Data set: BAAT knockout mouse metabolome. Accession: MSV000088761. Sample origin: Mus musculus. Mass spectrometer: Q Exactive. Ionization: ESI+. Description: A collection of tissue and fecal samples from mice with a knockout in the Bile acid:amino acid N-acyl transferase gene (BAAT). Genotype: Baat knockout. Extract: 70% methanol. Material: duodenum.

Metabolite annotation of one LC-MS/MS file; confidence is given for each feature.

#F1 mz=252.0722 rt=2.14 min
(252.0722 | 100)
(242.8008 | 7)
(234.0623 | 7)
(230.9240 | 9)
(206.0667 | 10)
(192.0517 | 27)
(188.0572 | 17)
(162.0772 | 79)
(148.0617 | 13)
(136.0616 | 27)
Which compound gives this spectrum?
The ion is C9H10N5O4+. Class: Carboxylic acids and derivatives. Estimated probability 1.00.
Peaks: 136.0616 C5H6N5+; 148.0617 C6H6N5+; 162.0772 C7H8N5+; 188.0572 C8H6N5O+; 192.0517 C7H6N5O2+; 206.0667 C8H8N5O2+; 234.0623 C9H8N5O3+; 252.0722 precursor

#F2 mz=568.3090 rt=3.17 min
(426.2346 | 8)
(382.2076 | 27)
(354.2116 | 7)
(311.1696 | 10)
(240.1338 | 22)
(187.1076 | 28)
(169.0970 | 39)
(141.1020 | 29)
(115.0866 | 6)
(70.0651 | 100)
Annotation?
Likely formula C25H41N7O8 ([M+H]+, ion C25H42N7O8+). Estimated probability 0.94.
Peaks: 70.0651 C4H8N+; 115.0866 C5H11N2O+; 141.1020 C7H13N2O+; 169.0970 C8H13N2O2+; 187.1076 C8H15N2O3+; 240.1338 C11H18N3O3+; 311.1696 C13H27O8+; 382.2076 C17H28N5O5+; 426.2346 C19H32N5O6+
Chance of each structure for C25H41N7O8 [M+H]+: CC(N)C(=O)NC(C)C(=O)N1CCCC1C(=O)NC(C)C(=O)NC(C)C(=O)N1CCCC1C(=O)NC(C)C(=O)O (in silico) 0.22; none of these 0.78

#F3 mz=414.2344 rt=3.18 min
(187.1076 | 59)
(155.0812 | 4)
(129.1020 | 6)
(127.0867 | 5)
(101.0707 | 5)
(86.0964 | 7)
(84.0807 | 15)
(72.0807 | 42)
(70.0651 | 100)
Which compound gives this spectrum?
The ion is C18H32N5O6+. Class: Polypeptides. Possibly formed in the source. Estimated probability 1.00.
Peaks: 70.0651 C4H8N+; 72.0807 C4H10N+; 84.0807 C5H10N+; 86.0964 C5H12N+; 101.0707 C4H9N2O+; 127.0867 C6H11N2O+; 129.1020 C6H13N2O+; 155.0812 C7H11N2O2+; 187.1076 C8H15N2O3+

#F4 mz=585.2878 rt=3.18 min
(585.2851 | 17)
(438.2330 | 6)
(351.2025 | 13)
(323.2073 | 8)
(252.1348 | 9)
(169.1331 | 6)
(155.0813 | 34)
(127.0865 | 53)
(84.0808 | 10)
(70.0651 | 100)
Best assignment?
Likely formula C25H40N6O10 ([M+H]+, ion C25H41N6O10+). Class: Polypeptides. Estimated probability 0.96.
Peaks: 70.0651 C4H8N+; 84.0808 C5H10N+; 127.0865 C6H11N2O+; 155.0813 C7H11N2O2+; 169.1331 C9H17N2O+; 252.1348 C12H18N3O3+; 585.2851 precursor
Chance of each structure for C25H40N6O10 [M+H]+: CC(C)C(NC(=O)C1CCCN1C(=O)C1CCCN1C(=O)CN)C(=O)NC(CO)C(=O)NC(CCC(=O)O)C(=O)O (in silico) 0.21; none of these 0.79

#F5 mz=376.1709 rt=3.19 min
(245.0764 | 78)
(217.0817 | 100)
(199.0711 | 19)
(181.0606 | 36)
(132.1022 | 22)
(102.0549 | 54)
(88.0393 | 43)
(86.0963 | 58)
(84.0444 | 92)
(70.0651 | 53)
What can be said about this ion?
Likely formula C15H25N3O8 ([M+H]+, ion C15H26N3O8+). Class: Polypeptides. Estimated probability 0.97.
Peaks: 70.0651 C4H8N+; 84.0444 C4H6NO+; 86.0963 C5H12N+; 88.0393 C3H6NO2+; 102.0549 C4H8NO2+; 132.1022 C6H14NO2+; 181.0606 C8H9N2O3+; 199.0711 C8H11N2O4+; 217.0817 C8H13N2O5+; 245.0764 C9H13N2O6+
Chance of each structure for C15H25N3O8 [M+H]+: Asp-Glu-Leu, CC(C)CC(NC(=O)C(CCC(=O)O)NC(=O)C(N)CC(=O)O)C(=O)O 0.10; Asp-Glu-Ile, CCC(C)C(NC(=O)C(CCC(=O)O)NC(=O)C(N)CC(=O)O)C(=O)O 0.07; Glu-Asp-Ile, CCC(C)C(NC(=O)C(CC(=O)O)NC(=O)C(N)CCC(=O)O)C(=O)O 0.04; none of these 0.79

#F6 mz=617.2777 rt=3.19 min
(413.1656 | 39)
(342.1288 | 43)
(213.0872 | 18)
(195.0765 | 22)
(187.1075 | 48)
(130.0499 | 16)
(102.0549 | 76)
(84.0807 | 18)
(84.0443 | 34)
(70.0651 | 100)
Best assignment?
Likely formula C25H40N6O12 ([M+H]+, ion C25H41N6O12+). Class: Polypeptides. Estimated probability 0.96.
Peaks: 70.0651 C4H8N+; 84.0443 C4H6NO+; 84.0807 C5H10N+; 102.0549 C4H8NO2+; 130.0499 C5H8NO3+; 187.1075 C8H15N2O3+; 195.0765 C9H11N2O3+; 342.1288 C14H20N3O7+
Chance of each structure for C25H40N6O12 [M+H]+: CC(=O)NC(CO)C(=O)NC(CCC(=O)O)C(=O)NC(C(=O)NC(C)C(=O)N1CCCC1C(=O)NC(C)C(=O)O)C(C)O (in silico) 0.12; none of these 0.88

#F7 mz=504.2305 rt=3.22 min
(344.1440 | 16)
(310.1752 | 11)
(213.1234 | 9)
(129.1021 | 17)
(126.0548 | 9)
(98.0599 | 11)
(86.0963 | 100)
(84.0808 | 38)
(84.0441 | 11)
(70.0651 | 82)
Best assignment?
Likely formula C20H33N5O10 ([M+H]+, ion C20H34N5O10+). Estimated probability 0.92.
Peaks: 70.0651 C4H8N+; 84.0441 C4H6NO+; 84.0808 C5H10N+; 86.0963 C5H12N+; 98.0599 C5H8NO+; 126.0548 C6H8NO2+; 129.1021 C6H13N2O+; 213.1234 C10H17N2O3+; 310.1752 C15H24N3O4+; 344.1440 C14H22N3O7+

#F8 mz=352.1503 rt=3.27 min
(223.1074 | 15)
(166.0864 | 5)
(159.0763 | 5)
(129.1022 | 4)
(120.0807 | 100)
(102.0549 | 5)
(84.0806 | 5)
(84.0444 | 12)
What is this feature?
Likely formula C16H21N3O6 ([M+H]+, ion C16H22N3O6+). Class: Carboxylic acids and derivatives. Estimated probability 0.96.
Peaks: 84.0444 C4H6NO+; 84.0806 C5H10N+; 102.0549 C4H8NO2+; 120.0807 C8H10N+; 129.1022 C6H13N2O+; 159.0763 C6H11N2O3+; 166.0864 C9H12NO2+; 223.1074 C11H15N2O3+
Chance of each structure for C16H21N3O6 [M+H]+: NC(CCC(=O)NC(Cc1ccccc1)C(=O)NCC(=O)O)C(=O)O (in silico) 0.20; Glu-Phe-Gly, NC(CCC(=O)O)C(=O)NC(Cc1ccccc1)C(=O)NCC(=O)O 0.04; Gly-Phe-Glu, NCC(=O)NC(Cc1ccccc1)C(=O)NC(CCC(=O)O)C(=O)O 0.03; none of these 0.73
